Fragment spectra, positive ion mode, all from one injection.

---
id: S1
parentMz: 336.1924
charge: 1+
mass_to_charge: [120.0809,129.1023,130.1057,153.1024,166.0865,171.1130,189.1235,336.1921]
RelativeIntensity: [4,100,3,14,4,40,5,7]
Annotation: Main product ions: 189.1235 C8H17N2O3+, 171.1130 C8H15N2O2+, 153.1024 C8H13N2O+. C17H26N3O4+; most likely C17H25N3O4 as [M+H]+. No structure assigned. It comes off at 1.8 min.
Chance of each structure for C17H25N3O4 [M+H]+: 22% CC(=O)NC(CCCCN)C(=O)NC(Cc1ccccc1)C(=O)O (in silico); 78% other

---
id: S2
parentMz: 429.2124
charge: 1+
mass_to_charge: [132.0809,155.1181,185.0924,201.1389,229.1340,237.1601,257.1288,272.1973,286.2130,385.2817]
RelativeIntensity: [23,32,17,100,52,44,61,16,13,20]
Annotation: Peaks explained: 257.1288 C15H17N2O2+, 229.1340 C14H17N2O+, 201.1389 C13H17N2+. C22H29N4O5+; most likely C22H28N4O5 as [M+H]+. No structure assigned. It comes off at 2.5 min.

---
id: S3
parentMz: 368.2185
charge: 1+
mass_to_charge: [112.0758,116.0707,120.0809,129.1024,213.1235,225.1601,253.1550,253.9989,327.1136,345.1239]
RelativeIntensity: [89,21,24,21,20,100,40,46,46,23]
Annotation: Assigned ions: 253.1550 C13H21N2O3+, 225.1601 C12H21N2O2+, 116.0707 C5H10NO2+, 112.0758 C6H10NO+. C18H30N3O5+; most likely C18H29N3O5 as [M+H]+. No structure assigned. It comes off at 2.5 min.

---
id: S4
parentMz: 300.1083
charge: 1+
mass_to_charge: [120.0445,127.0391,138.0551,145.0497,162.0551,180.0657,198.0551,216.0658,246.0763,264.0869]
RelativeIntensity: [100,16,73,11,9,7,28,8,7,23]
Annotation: Assigned ions: 138.0551 C7H8NO2+, 120.0445 C7H6NO+. C13H18NO7+; most likely C13H17NO7 as [M+H]+. No structure assigned. It comes off at 2.3 min.
Chance of each structure for C13H17NO7 [M+H]+: 11% O=C(O)c1ccccc1NC1OC(CO)C(O)C(O)C1O; 6% anthraniloyl-O-glucose, Nc1ccccc1C(=O)OC1OC(CO)C(O)C(O)C1O; 83% other

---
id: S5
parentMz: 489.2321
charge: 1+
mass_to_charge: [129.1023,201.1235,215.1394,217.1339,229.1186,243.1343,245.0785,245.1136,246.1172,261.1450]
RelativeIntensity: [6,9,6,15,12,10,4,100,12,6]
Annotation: Unassigned. It comes off at 2.3 min.

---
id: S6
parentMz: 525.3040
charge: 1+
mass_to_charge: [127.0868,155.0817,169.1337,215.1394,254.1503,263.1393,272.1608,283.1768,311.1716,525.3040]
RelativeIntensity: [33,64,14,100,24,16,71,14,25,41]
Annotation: Assigned ions: 311.1716 C14H23N4O4+, 272.1608 C12H22N3O4+, 254.1503 C12H20N3O3+, 215.1394 C10H19N2O3+, 155.0817 C7H11N2O2+, 127.0868 C6H11N2O+. C24H41N6O7+; most likely C24H40N6O7 as [M+H]+. No structure assigned. It comes off at 2.1 min.
Chance of each structure for C24H40N6O7 [M+H]+: 21% CC(C)C(NC(=O)C1CCCN1C(=O)CNC(=O)C(NC(=O)C1CCCN1C(=O)CN)C(C)C)C(=O)O (in silico); 79% other

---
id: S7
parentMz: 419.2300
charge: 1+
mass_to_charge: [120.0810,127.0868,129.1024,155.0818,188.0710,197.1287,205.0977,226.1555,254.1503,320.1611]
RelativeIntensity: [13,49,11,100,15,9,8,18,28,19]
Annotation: Peaks explained: 320.1611 C16H22N3O4+, 254.1503 C12H20N3O3+, 226.1555 C11H20N3O2+, 188.0710 C11H10NO2+, 155.0818 C7H11N2O2+, 127.0868 C6H11N2O+. C21H31N4O5+; most likely C21H30N4O5 as [M+H]+. No structure assigned. Class: Polypeptides. It comes off at 2.6 min.

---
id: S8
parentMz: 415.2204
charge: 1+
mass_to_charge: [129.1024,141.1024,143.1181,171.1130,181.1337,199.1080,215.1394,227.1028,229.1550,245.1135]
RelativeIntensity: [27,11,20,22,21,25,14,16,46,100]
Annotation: Main product ions: 245.1135 C10H17N2O5+, 229.1550 C11H21N2O3+. C18H31N4O7+; most likely C18H30N4O7 as [M+H]+. No structure assigned. Class: Polypeptides. It comes off at 1.7 min.

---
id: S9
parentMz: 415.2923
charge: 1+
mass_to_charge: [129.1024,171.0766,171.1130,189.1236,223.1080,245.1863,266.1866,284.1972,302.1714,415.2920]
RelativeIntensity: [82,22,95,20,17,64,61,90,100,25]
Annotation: Fragment formulas: 302.1714 C13H24N3O5+, 284.1972 C14H26N3O3+, 245.1863 C12H25N2O3+, 171.1130 C8H15N2O2+. C20H39N4O5+; most likely C20H38N4O5 as [M+H]+. No structure assigned. It comes off at 2.6 min.

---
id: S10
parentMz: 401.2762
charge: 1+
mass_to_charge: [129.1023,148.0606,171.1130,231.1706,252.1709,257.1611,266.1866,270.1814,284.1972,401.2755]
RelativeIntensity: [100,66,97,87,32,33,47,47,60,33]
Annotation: Fragments: 284.1972 C14H26N3O3+, 270.1814 C13H24N3O3+, 266.1866 C14H24N3O2+, 231.1706 C11H23N2O3+, 171.1130 C8H15N2O2+, 148.0606 C5H10NO4+. C19H37N4O5+; most likely C19H36N4O5 as [M+H]+. No structure assigned. It comes off at 2.2 min.

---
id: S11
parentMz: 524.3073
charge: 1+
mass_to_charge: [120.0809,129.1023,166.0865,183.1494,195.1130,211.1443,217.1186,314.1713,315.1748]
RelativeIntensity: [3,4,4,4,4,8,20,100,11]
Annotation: Main product ions: 314.1713 C14H24N3O5+, 217.1186 C9H17N2O4+, 211.1443 C11H19N2O2+, 195.1130 C10H15N2O2+, 183.1494 C10H19N2O+. C25H42N5O7+; most likely C25H41N5O7 as [M+H]+. No structure assigned. It comes off at 1.9 min.
Chance of each structure for C25H41N5O7 [M+H]+: 16% CCC(C)C(NC(=O)C1CCCN1)C(=O)N1CCCC1C(=O)N1CCCC1C(=O)NC(C(=O)O)C(C)O (in silico); 8% CC(C)CC(NC(=O)C1CCCN1)C(=O)N1CCCC1C(=O)N1CCCC1C(=O)NC(C(=O)O)C(C)O (in silico); 76% other

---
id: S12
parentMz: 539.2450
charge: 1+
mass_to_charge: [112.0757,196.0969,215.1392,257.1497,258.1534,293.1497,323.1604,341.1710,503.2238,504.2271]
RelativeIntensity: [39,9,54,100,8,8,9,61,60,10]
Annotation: Peaks explained: 503.2238 C22H35N2O11+, 341.1710 C16H25N2O6+, 257.1497 C12H21N2O4+. C22H39N2O13+; most likely C22H38N2O13 as [M+H]+. No structure assigned. It comes off at 2.0 min.

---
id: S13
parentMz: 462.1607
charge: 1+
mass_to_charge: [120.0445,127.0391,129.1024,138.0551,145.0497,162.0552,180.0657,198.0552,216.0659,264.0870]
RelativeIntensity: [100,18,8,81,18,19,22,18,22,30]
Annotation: Main product ions: 264.0870 C13H14NO5+, 216.0659 C12H10NO3+, 180.0657 C9H10NO3+, 162.0552 C9H8NO2+, 138.0551 C7H8NO2+, 120.0445 C7H6NO+. C19H28NO12+; most likely C19H27NO12 as [M+H]+. No structure assigned. Class: Benzene and substituted derivatives. It comes off at 2.3 min.

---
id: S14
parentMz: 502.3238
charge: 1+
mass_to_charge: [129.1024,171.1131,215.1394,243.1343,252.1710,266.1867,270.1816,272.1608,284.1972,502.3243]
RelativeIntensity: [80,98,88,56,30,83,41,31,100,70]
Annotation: Fragments: 284.1972 C14H26N3O3+, 270.1816 C13H24N3O3+, 266.1867 C14H24N3O2+, 243.1343 C11H19N2O4+, 215.1394 C10H19N2O3+, 171.1131 C8H15N2O2+. C23H44N5O7+; most likely C23H43N5O7 as [M+H]+. No structure assigned. It comes off at 2.5 min.

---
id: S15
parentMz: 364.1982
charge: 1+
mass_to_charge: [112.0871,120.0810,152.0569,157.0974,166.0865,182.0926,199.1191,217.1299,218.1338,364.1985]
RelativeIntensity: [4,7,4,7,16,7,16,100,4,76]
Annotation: Composition C17H26N5O4+; not identified further. Possibly formed in the source. It comes off at 1.9 min.

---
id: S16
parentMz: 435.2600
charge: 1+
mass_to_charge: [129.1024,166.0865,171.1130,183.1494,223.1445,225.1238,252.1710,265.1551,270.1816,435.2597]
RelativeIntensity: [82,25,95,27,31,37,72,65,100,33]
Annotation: Peaks explained: 270.1816 C13H24N3O3+, 171.1130 C8H15N2O2+. C22H35N4O5+; most likely C22H34N4O5 as [M+H]+. No structure assigned. It comes off at 2.5 min.

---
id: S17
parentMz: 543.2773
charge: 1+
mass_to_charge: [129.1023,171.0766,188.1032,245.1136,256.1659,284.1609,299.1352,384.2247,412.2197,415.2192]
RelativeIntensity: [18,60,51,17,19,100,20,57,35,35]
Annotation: Assigned ions: 415.2192 C18H31N4O7+, 412.2197 C18H30N5O6+, 284.1609 C13H22N3O4+, 256.1659 C12H22N3O3+, 188.1032 C7H14N3O3+, 171.0766 C7H11N2O3+. C23H39N6O9+; most likely C23H38N6O9 as [M+H]+. No structure assigned. It comes off at 1.6 min.

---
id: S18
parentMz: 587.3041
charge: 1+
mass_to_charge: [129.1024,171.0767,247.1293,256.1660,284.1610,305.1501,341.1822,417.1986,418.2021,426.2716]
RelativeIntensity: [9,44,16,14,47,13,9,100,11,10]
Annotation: Peaks explained: 417.1986 C17H29N4O8+, 284.1610 C13H22N3O4+, 247.1293 C10H19N2O5+, 171.0767 C7H11N2O3+. C25H43N6O10+; most likely C25H42N6O10 as [M+H]+. No structure assigned. It comes off at 2.5 min.

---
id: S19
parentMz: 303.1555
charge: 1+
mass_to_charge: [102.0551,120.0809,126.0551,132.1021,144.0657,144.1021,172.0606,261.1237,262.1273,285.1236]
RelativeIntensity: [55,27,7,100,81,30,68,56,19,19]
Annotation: Fragment formulas: 172.0606 C7H10NO4+, 144.0657 C6H10NO3+, 132.1021 C6H14NO2+, 102.0551 C4H8NO2+. C13H23N2O6+; most likely C13H22N2O6 as [M+H]+. No structure assigned. It comes off at 2.3 min.

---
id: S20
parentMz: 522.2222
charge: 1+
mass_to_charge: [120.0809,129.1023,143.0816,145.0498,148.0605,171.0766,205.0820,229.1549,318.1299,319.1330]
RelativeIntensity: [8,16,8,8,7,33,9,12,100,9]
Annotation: Peaks explained: 318.1299 C12H20N3O7+, 229.1549 C11H21N2O3+, 171.0766 C7H11N2O3+. C23H32N5O9+; most likely C23H31N5O9 as [M+H]+. No structure assigned. Class: Carboxylic acids and derivatives. It comes off at 1.8 min.
Chance of each structure for C23H31N5O9 [M+H]+: 15% NCC(=O)NC(Cc1ccccc1)C(=O)N1CC(O)CC1C(=O)NCC(=O)NC(CCC(=O)O)C(=O)O (in silico); 85% other

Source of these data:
Organism or sample type: Bacillus sp. OK838
Acquired on: Q Exactive
Material: culture supernatant
Extract: methanol-water (1:1)
Method: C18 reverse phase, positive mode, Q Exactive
Strain: Bacillus sp. OK838
Medium: R2A
Dataset: Populus trees 153 microbial isolates
